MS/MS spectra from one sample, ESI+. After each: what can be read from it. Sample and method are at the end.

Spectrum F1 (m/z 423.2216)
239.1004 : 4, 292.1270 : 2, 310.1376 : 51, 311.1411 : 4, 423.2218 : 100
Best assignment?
Likely formula C18H32N4O6 ([M+Na]+, ion C18H32N4NaO6+). It comes off at 220 s.
Annotated peaks: 239.1004 C9H16N2NaO4+; 310.1376 C12H21N3NaO5+; 423.2218 C18H32N4NaO6+ (precursor)

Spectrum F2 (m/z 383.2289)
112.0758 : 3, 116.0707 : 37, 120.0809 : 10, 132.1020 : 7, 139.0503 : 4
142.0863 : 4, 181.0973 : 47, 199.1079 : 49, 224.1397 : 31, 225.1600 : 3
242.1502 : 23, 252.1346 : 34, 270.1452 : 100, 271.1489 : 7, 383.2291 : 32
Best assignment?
Composition C18H31N4O5+; not identified further. It comes off at 220 s.
Annotated peaks: 116.0707 C5H10NO2+; 132.1020 C6H14NO2+; 181.0973 C9H13N2O2+; 199.1079 C9H15N2O3+; 224.1397 C11H18N3O2+; 242.1502 C11H20N3O3+; 252.1346 C12H18N3O3+; 270.1452 C12H20N3O4+; 383.2291 C18H31N4O5+ (precursor)

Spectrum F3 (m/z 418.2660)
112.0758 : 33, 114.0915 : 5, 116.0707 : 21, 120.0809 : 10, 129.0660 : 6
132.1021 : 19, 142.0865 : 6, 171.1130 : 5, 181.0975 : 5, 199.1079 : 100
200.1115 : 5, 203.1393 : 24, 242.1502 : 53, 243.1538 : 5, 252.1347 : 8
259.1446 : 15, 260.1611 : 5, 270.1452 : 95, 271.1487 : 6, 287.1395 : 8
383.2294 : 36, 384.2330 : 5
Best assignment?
Likely formula C18H32N4O6 ([M+NH4]+, ion C18H36N5O6+). It comes off at 221 s.
Annotated peaks: 112.0758 C6H10NO+; 114.0915 C6H12NO+; 116.0707 C5H10NO2+; 129.0660 C5H9N2O2+; 132.1021 C6H14NO2+; 142.0865 C7H12NO2+; 171.1130 C8H15N2O2+; 181.0975 C9H13N2O2+; 199.1079 C9H15N2O3+; 203.1393 C9H19N2O3+; 242.1502 C11H20N3O3+; 259.1446 C15H19N2O2+; 260.1611 C11H22N3O4+; 270.1452 C12H20N3O4+; 383.2294 C18H31N4O5+ (loss of H2O + NH3)

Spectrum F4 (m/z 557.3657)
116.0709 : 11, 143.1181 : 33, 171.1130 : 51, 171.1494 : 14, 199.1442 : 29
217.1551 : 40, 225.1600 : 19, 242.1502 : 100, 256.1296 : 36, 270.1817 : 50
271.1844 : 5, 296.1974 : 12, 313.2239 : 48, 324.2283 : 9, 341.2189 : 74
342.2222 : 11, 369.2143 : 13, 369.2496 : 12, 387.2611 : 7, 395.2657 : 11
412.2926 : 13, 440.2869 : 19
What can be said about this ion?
Likely formula C26H48N6O7 ([M+H]+, ion C26H49N6O7+). Class: Polypeptides. It comes off at 222 s.
Annotated peaks: 116.0709 C5H10NO2+; 143.1181 C7H15N2O+; 171.1130 C8H15N2O2+; 171.1494 C9H19N2O+; 199.1442 C10H19N2O2+; 217.1551 C10H21N2O3+; 225.1600 C12H21N2O2+; 242.1502 C11H20N3O3+; 256.1296 C11H18N3O4+; 270.1817 C13H24N3O3+; 296.1974 C15H26N3O3+; 313.2239 C15H29N4O3+; 324.2283 C17H30N3O3+; 341.2189 C16H29N4O4+; 369.2143 C17H29N4O5+; 369.2496 C18H33N4O4+; 387.2611 C18H35N4O5+; 395.2657 C20H35N4O4+; 412.2926 C20H38N5O4+; 440.2869 C21H38N5O5+

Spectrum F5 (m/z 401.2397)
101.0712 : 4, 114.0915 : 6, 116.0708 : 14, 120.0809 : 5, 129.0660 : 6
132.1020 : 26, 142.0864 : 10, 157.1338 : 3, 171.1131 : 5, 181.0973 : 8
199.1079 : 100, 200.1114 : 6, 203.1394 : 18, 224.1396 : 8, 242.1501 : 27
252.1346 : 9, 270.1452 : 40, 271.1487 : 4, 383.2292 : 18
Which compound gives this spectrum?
Likely formula C18H32N4O6 ([M+H]+, ion C18H33N4O6+). It comes off at 223 s.
Annotated peaks: 101.0712 C4H9N2O+; 114.0915 C6H12NO+; 116.0708 C5H10NO2+; 129.0660 C5H9N2O2+; 132.1020 C6H14NO2+; 142.0864 C7H12NO2+; 171.1131 C8H15N2O2+; 181.0973 C9H13N2O2+; 199.1079 C9H15N2O3+; 203.1394 C9H19N2O3+; 224.1396 C11H18N3O2+; 242.1501 C11H20N3O3+; 252.1346 C12H18N3O3+; 270.1452 C12H20N3O4+; 383.2292 C18H31N4O5+ (loss of H2O)

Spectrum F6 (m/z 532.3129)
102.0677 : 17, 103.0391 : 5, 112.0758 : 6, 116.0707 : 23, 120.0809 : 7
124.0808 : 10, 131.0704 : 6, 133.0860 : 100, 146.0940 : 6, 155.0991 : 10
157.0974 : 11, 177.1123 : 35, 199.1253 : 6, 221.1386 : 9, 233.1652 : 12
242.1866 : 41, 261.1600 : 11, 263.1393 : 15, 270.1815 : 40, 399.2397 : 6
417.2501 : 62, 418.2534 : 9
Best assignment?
Likely formula C27H41N5O6 ([M+H]+, ion C27H42N5O6+). It comes off at 224 s.
Annotated peaks: 103.0391 C4H7O3+; 112.0758 C6H10NO+; 116.0707 C5H10NO2+; 131.0704 C6H11O3+; 157.0974 C7H13N2O2+; 233.1652 C14H21N2O+; 242.1866 C12H24N3O2+; 261.1600 C15H21N2O2+; 263.1393 C14H19N2O3+; 270.1815 C13H24N3O3+; 399.2397 C22H31N4O3+; 417.2501 C22H33N4O4+

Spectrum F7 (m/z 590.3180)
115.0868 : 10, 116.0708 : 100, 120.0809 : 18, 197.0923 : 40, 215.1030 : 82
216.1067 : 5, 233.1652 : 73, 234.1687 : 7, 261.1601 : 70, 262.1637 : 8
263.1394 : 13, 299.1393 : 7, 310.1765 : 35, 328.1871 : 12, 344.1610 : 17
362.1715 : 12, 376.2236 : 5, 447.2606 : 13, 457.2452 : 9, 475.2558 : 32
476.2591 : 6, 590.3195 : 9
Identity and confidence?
Likely formula C29H43N5O8 ([M+H]+, ion C29H44N5O8+). It comes off at 228 s.
Annotated peaks: 115.0868 C5H11N2O+; 116.0708 C5H10NO2+; 197.0923 C9H13N2O3+; 215.1030 C9H15N2O4+; 233.1652 C14H21N2O+; 261.1601 C15H21N2O2+; 263.1394 C14H19N2O3+; 299.1393 C17H19N2O3+; 310.1765 C15H24N3O4+; 328.1871 C15H26N3O5+; 344.1610 C18H22N3O4+; 362.1715 C18H24N3O5+; 376.2236 C20H30N3O4+; 447.2606 C23H35N4O5+; 457.2452 C24H33N4O5+; 475.2558 C24H35N4O6+; 590.3195 C29H44N5O8+ (precursor)

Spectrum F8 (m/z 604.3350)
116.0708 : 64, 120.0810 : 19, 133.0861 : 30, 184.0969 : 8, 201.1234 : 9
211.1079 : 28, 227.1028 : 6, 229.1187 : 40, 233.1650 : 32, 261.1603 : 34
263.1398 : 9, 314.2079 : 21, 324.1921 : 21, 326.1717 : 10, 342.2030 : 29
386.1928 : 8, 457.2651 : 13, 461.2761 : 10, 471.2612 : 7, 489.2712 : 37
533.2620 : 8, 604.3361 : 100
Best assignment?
Likely formula C30H45N5O8 ([M+H]+, ion C30H46N5O8+). It comes off at 233 s.
Annotated peaks: 116.0708 C5H10NO2+; 184.0969 C9H14NO3+; 201.1234 C9H17N2O3+; 211.1079 C10H15N2O3+; 227.1028 C10H15N2O4+; 229.1187 C10H17N2O4+; 233.1650 C14H21N2O+; 261.1603 C15H21N2O2+; 263.1398 C14H19N2O3+; 314.2079 C15H28N3O4+; 324.1921 C16H26N3O4+; 326.1717 C15H24N3O5+; 342.2030 C16H28N3O5+; 386.1928 C17H28N3O7+; 457.2651 C21H37N4O7+; 461.2761 C24H37N4O5+; 471.2612 C25H35N4O5+; 489.2712 C25H37N4O6+; 533.2620 C26H37N4O8+ (loss of C4H9N); 604.3361 C30H46N5O8+ (precursor)

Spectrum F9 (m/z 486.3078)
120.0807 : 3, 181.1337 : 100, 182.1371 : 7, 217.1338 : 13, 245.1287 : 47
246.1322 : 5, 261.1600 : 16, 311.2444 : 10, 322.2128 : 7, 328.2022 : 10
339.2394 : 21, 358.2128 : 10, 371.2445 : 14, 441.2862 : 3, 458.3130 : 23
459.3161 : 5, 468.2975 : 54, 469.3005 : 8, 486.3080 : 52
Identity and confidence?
Likely formula C26H39N5O4 ([M+H]+, ion C26H40N5O4+). Class: Carboxylic acids and derivatives. It comes off at 234 s.
Annotated peaks: 181.1337 C10H17N2O+; 217.1338 C13H17N2O+; 245.1287 C14H17N2O2+; 261.1600 C15H21N2O2+; 311.2444 C16H31N4O2+; 322.2128 C17H28N3O3+; 328.2022 C19H26N3O2+; 339.2394 C17H31N4O3+; 358.2128 C20H28N3O3+; 371.2445 C21H31N4O2+; 458.3130 C25H40N5O3+ (loss of CO); 468.2975 C26H38N5O3+ (loss of H2O); 486.3080 C26H40N5O4+ (precursor)

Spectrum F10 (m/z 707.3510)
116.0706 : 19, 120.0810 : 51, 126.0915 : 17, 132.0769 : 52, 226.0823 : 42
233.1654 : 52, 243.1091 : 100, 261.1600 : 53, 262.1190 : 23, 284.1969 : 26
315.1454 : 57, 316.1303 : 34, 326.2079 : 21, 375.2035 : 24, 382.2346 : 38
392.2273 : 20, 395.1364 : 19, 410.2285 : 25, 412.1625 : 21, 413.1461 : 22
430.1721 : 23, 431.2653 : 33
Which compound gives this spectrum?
Likely formula C35H46N8O8 ([M+H]+, ion C35H47N8O8+). It comes off at 234 s.
Annotated peaks: 116.0706 C5H10NO2+; 126.0915 C7H12NO+; 132.0769 C4H10N3O2+; 226.0823 C9H12N3O4+; 233.1654 C14H21N2O+; 243.1091 C9H15N4O4+; 261.1600 C15H21N2O2+; 262.1190 C13H16N3O3+; 284.1969 C14H26N3O3+; 315.1454 C16H19N4O3+; 392.2273 C18H34NO8+; 410.2285 C20H32N3O6+; 412.1625 C20H22N5O5+; 430.1721 C20H24N5O6+

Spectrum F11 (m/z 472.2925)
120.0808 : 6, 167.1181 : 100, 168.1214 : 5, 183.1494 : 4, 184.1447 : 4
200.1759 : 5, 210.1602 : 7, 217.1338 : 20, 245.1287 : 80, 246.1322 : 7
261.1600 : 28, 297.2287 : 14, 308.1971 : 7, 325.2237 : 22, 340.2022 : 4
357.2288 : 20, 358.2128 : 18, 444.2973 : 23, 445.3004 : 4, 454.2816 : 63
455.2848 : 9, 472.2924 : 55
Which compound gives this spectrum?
Likely formula C25H37N5O4 ([M+H]+, ion C25H38N5O4+). Class: Carboxylic acids and derivatives. It comes off at 239 s.
Annotated peaks: 167.1181 C9H15N2O+; 183.1494 C10H19N2O+; 200.1759 C10H22N3O+; 210.1602 C11H20N3O+; 217.1338 C13H17N2O+; 245.1287 C14H17N2O2+; 261.1600 C15H21N2O2+; 297.2287 C15H29N4O2+; 308.1971 C16H26N3O3+; 325.2237 C16H29N4O3+; 340.2022 C20H26N3O2+; 357.2288 C20H29N4O2+; 358.2128 C20H28N3O3+; 444.2973 C24H38N5O3+ (loss of CO); 454.2816 C25H36N5O3+ (loss of H2O); 472.2924 C25H38N5O4+ (precursor)

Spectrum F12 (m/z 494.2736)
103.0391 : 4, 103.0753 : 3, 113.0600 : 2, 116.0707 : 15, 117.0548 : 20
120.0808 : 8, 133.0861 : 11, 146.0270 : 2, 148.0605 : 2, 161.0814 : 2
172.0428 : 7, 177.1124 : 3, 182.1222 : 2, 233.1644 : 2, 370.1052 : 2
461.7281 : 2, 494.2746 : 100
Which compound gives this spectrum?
Likely formula C25H37N5O4 ([M+Na]+, ion C25H37N5NaO4+). Class: Carboxylic acids and derivatives. This ion alone may not settle the call. It comes off at 239 s.
Annotated peaks: 103.0391 C4H7O3+; 103.0753 C5H11O2+; 113.0600 C6H9O2+; 116.0707 C5H10NO2+; 117.0548 C5H9O3+; 148.0605 C5H10NO4+; 233.1644 C14H21N2O+; 494.2746 C25H37N5NaO4+ (precursor)

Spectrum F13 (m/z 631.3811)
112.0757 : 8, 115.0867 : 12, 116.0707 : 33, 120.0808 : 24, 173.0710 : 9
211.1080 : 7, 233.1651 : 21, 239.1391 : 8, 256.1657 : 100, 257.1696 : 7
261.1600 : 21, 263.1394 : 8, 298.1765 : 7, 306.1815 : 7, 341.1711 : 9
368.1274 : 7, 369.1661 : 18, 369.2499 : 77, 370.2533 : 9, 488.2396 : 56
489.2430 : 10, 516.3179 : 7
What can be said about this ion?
Likely formula C32H50N6O7 ([M+H]+, ion C32H51N6O7+). It comes off at 244 s.
Annotated peaks: 112.0757 C6H10NO+; 115.0867 C5H11N2O+; 116.0707 C5H10NO2+; 173.0710 C10H9N2O+; 211.1080 C10H15N2O3+; 233.1651 C14H21N2O+; 239.1391 C12H19N2O3+; 256.1657 C12H22N3O3+; 261.1600 C15H21N2O2+; 263.1394 C14H19N2O3+; 298.1765 C14H24N3O4+; 306.1815 C16H24N3O3+; 369.2499 C18H33N4O4+; 488.2396 C25H34N3O7+; 516.3179 C27H42N5O5+

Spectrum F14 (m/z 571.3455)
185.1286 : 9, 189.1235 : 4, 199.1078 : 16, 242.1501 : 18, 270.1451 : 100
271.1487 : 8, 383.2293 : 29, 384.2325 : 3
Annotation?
Likely formula C26H46N6O8 ([M+H]+, ion C26H47N6O8+). Class: Carboxylic acids and derivatives. It comes off at 250 s.
Annotated peaks: 185.1286 C9H17N2O2+; 189.1235 C8H17N2O3+; 199.1078 C9H15N2O3+; 242.1501 C11H20N3O3+; 270.1451 C12H20N3O4+; 383.2293 C18H31N4O5+

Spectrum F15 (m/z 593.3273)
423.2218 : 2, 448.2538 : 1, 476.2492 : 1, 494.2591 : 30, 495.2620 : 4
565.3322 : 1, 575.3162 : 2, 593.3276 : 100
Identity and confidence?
Likely formula C26H46N6O8 ([M+Na]+, ion C26H46N6NaO8+). Class: Carboxylic acids and derivatives. This ion alone may not settle the call. It comes off at 250 s.
Annotated peaks: 448.2538 C20H35N5NaO5+; 494.2591 C21H37N5NaO7+ (loss of C5H9NO); 575.3162 C26H44N6NaO7+ (loss of H2O); 593.3276 C26H46N6NaO8+ (precursor)

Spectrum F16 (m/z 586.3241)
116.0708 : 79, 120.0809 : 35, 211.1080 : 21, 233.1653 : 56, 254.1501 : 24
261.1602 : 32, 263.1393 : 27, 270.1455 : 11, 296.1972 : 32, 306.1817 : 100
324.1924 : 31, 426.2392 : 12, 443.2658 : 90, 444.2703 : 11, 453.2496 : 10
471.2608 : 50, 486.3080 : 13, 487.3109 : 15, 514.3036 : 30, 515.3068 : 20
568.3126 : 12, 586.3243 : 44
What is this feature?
Likely formula C30H43N5O7 ([M+H]+, ion C30H44N5O7+). It comes off at 254 s.
Annotated peaks: 116.0708 C5H10NO2+; 211.1080 C10H15N2O3+; 233.1653 C14H21N2O+; 254.1501 C12H20N3O3+; 261.1602 C15H21N2O2+; 263.1393 C14H19N2O3+; 270.1455 C12H20N3O4+; 296.1972 C15H26N3O3+; 306.1817 C16H24N3O3+; 324.1924 C16H26N3O4+; 426.2392 C24H32N3O4+; 443.2658 C24H35N4O4+; 453.2496 C25H33N4O4+; 471.2608 C25H35N4O5+; 486.3080 C26H40N5O4+; 514.3036 C27H40N5O5+ (loss of C3H4O2); 568.3126 C30H42N5O6+ (loss of H2O); 586.3243 C30H44N5O7+ (precursor)

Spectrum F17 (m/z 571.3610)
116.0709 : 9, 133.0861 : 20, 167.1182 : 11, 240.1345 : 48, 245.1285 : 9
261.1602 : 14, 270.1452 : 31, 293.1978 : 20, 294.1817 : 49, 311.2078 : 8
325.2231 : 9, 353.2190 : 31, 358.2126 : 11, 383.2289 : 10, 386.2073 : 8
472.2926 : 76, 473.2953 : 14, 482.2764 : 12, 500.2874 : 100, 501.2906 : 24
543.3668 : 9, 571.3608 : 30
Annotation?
Likely formula C30H46N6O5 ([M+H]+, ion C30H47N6O5+). Class: Carboxylic acids and derivatives. It comes off at 257 s.
Annotated peaks: 116.0709 C5H10NO2+; 167.1182 C9H15N2O+; 240.1345 C11H18N3O3+; 245.1285 C14H17N2O2+; 261.1602 C15H21N2O2+; 270.1452 C12H20N3O4+; 293.1978 C15H25N4O2+; 294.1817 C15H24N3O3+; 311.2078 C15H27N4O3+; 325.2231 C16H29N4O3+; 353.2190 C17H29N4O4+; 358.2126 C20H28N3O3+; 383.2289 C18H31N4O5+; 386.2073 C21H28N3O4+; 472.2926 C25H38N5O4+ (loss of C5H9NO); 482.2764 C26H36N5O4+ (loss of C4H11NO); 500.2874 C26H38N5O5+ (loss of C4H9N); 543.3668 C29H47N6O4+ (loss of CO); 571.3608 C30H47N6O5+ (precursor)

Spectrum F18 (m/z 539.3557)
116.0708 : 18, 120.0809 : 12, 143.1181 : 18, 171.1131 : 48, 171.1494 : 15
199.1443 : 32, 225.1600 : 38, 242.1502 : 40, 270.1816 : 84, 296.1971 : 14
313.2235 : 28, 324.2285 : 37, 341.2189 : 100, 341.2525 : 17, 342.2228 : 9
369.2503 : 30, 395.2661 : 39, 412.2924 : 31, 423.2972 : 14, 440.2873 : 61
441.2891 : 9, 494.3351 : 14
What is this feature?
Composition C26H47N6O6+; not identified further. Class: Carboxylic acids and derivatives. It comes off at 271 s.
Annotated peaks: 116.0708 C5H10NO2+; 143.1181 C7H15N2O+; 171.1131 C8H15N2O2+; 171.1494 C9H19N2O+; 199.1443 C10H19N2O2+; 225.1600 C12H21N2O2+; 242.1502 C11H20N3O3+; 270.1816 C13H24N3O3+; 296.1971 C15H26N3O3+; 313.2235 C15H29N4O3+; 324.2285 C17H30N3O3+; 341.2189 C16H29N4O4+; 369.2503 C18H33N4O4+; 395.2661 C20H35N4O4+; 412.2924 C20H38N5O4+; 423.2972 C22H39N4O4+; 440.2873 C21H38N5O5+ (loss of C5H9NO); 494.3351 C25H44N5O5+ (loss of CH3NO)

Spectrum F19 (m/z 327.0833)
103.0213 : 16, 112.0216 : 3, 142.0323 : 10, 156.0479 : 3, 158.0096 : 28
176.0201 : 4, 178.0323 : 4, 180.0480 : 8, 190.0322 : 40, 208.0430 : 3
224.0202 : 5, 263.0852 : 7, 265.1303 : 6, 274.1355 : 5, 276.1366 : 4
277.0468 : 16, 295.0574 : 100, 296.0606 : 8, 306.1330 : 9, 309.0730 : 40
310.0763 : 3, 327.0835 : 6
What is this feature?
Likely formula C14H18N2O3S2 ([M+H]+, ion C14H19N2O3S2+). It comes off at 278 s.
Annotated peaks: 103.0213 C4H7OS+; 142.0323 C6H8NOS+; 158.0096 C6H8NS2+; 178.0323 C9H8NOS+; 180.0480 C9H10NOS+; 190.0322 C10H8NOS+; 224.0202 C10H10NOS2+; 263.0852 C13H15N2O2S+ (loss of CH4OS); 277.0468 C13H13N2OS2+ (loss of CH6O2); 295.0574 C13H15N2O2S2+ (loss of CH4O); 309.0730 C14H17N2O2S2+ (loss of H2O); 327.0835 C14H19N2O3S2+ (precursor)
Candidates for C14H18N2O3S2 [M+H]+, with the chance of each: COC(O)C1CSC(C2CSC(c3ccccc3O)=N2)N1 (in silico), p=0.20; none of these, p=0.80

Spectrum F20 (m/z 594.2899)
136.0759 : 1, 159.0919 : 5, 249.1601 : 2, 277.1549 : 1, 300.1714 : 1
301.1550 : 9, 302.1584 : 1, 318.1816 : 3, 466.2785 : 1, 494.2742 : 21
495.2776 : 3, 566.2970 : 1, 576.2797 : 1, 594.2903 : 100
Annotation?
Likely formula C29H41N5O7 ([M+Na]+, ion C29H41N5NaO7+). This ion alone may not settle the call. It comes off at 279 s.
Annotated peaks: 136.0759 C8H10NO+; 159.0919 C10H11N2+; 249.1601 C14H21N2O2+; 277.1549 C15H21N2O3+; 301.1550 C17H21N2O3+; 318.1816 C17H24N3O3+; 494.2742 C25H37N5NaO4+; 594.2903 C29H41N5NaO7+ (precursor)

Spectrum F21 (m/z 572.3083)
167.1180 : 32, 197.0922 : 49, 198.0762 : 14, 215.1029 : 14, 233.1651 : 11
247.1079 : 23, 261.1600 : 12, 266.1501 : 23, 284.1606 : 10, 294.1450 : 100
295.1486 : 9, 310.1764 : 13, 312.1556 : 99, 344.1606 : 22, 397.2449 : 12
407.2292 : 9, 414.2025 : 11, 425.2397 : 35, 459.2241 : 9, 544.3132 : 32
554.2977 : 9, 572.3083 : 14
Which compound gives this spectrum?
Likely formula C29H41N5O7 ([M+H]+, ion C29H42N5O7+). Class: Carboxylic acids and derivatives. It comes off at 279 s.
Annotated peaks: 167.1180 C9H15N2O+; 197.0922 C9H13N2O3+; 198.0762 C9H12NO4+; 215.1029 C9H15N2O4+; 233.1651 C14H21N2O+; 247.1079 C13H15N2O3+; 261.1600 C15H21N2O2+; 266.1501 C13H20N3O3+; 284.1606 C13H22N3O4+; 294.1450 C14H20N3O4+; 310.1764 C15H24N3O4+; 312.1556 C14H22N3O5+; 344.1606 C18H22N3O4+; 397.2449 C19H33N4O5+; 407.2292 C20H31N4O5+; 414.2025 C22H28N3O5+; 425.2397 C20H33N4O6+; 459.2241 C23H31N4O6+; 544.3132 C28H42N5O6+ (loss of CO); 554.2977 C29H40N5O6+ (loss of H2O); 572.3083 C29H42N5O7+ (precursor)

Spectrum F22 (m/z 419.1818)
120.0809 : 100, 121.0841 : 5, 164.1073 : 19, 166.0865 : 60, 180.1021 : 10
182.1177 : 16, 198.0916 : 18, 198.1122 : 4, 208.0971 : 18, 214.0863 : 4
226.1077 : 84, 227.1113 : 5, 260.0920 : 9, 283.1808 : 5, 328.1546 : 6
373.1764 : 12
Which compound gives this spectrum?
Likely formula C21H26N2O7 ([M+H]+, ion C21H27N2O7+). Class: Carboxylic acids and derivatives. It comes off at 286 s.
Annotated peaks: 164.1073 C10H14NO+; 166.0865 C9H12NO2+; 180.1021 C10H14NO2+; 182.1177 C10H16NO2+; 198.0916 C13H12NO+; 208.0971 C11H14NO3+; 226.1077 C11H16NO4+; 260.0920 C14H14NO4+; 283.1808 C18H23N2O+; 328.1546 C19H22NO4+ (loss of C2H5NO3); 373.1764 C20H25N2O5+ (loss of CH2O2)

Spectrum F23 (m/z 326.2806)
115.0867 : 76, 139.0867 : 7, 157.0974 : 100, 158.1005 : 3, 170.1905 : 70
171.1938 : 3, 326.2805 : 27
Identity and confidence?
Composition C18H36N3O2+; not identified further. It comes off at 291 s.
Annotated peaks: 115.0867 C5H11N2O+; 139.0867 C7H11N2O+; 157.0974 C7H13N2O2+; 170.1905 C11H24N+; 326.2805 C18H36N3O2+ (precursor)

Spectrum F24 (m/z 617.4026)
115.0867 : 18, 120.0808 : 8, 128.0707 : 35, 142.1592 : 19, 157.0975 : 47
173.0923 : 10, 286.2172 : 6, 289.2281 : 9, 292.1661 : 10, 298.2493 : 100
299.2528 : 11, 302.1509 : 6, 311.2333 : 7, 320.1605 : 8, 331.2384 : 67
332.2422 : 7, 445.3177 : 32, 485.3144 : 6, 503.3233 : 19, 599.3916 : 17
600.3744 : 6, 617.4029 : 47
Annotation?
Likely formula C32H52N6O6 ([M+H]+, ion C32H53N6O6+). Class: Carboxylic acids and derivatives. It comes off at 294 s.
Annotated peaks: 115.0867 C5H11N2O+; 128.0707 C6H10NO2+; 142.1592 C9H20N+; 157.0975 C7H13N2O2+; 173.0923 C7H13N2O3+; 286.2172 C19H28NO+; 289.2281 C18H29N2O+; 292.1661 C15H22N3O3+; 298.2493 C16H32N3O2+; 302.1509 C16H20N3O3+; 311.2333 C17H31N2O3+; 320.1605 C16H22N3O4+; 331.2384 C20H31N2O2+; 445.3177 C25H41N4O3+; 503.3233 C27H43N4O5+; 599.3916 C32H51N6O5+ (loss of H2O); 600.3744 C32H50N5O6+ (loss of NH3); 617.4029 C32H53N6O6+ (precursor)

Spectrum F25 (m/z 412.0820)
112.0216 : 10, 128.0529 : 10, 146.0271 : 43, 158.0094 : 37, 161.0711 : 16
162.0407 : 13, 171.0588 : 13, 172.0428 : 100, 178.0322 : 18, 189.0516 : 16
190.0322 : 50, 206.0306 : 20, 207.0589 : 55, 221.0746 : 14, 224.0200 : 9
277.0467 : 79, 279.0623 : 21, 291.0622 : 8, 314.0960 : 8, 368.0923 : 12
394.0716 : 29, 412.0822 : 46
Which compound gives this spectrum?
Likely formula C17H21N3O3S3 ([M+H]+, ion C17H22N3O3S3+). Class: Carboxylic acids and derivatives. It comes off at 297 s.
Annotated peaks: 112.0216 C5H6NS+; 128.0529 C6H10NS+; 146.0271 C5H8NO2S+; 158.0094 C6H8NS2+; 161.0711 C9H9N2O+; 162.0407 C6H12NS2+; 171.0588 C7H11N2OS+; 172.0428 C7H10NO2S+; 178.0322 C9H8NOS+; 189.0516 C7H13N2S2+; 190.0322 C10H8NOS+; 206.0306 C7H12NO2S2+; 207.0589 C10H11N2OS+; 221.0746 C11H13N2OS+; 224.0200 C10H10NOS2+; 277.0467 C13H13N2OS2+; 279.0623 C13H15N2OS2+; 291.0622 C14H15N2OS2+; 314.0960 C16H16N3O2S+ (loss of CH6OS2); 368.0923 C16H22N3OS3+ (loss of CO2); 394.0716 C17H20N3O2S3+ (loss of H2O); 412.0822 C17H22N3O3S3+ (precursor)
Candidates for C17H21N3O3S3 [M+H]+, with the chance of each: CN1C(C(=O)O)CSC1C1CSC(C2CSC(c3ccccc3O)=N2)N1 (in silico), p=0.05; CC1(C(=O)O)CSC(C2CSC(C3CSC(c4ccccc4O)=N3)N2)N1 (in silico), p=0.05; none of these, p=0.90

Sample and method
Species: Brevibacillus sp. BC25
Acquired on: Q Exactive
This injection: method: C18 reverse phase, positive mode, Q Exactive; material: culture supernatant; extract: methanol-water (1:1); medium: R2A; strain: Brevibacillus sp. BC25
Study: Populus trees 153 microbial isolates
MassIVE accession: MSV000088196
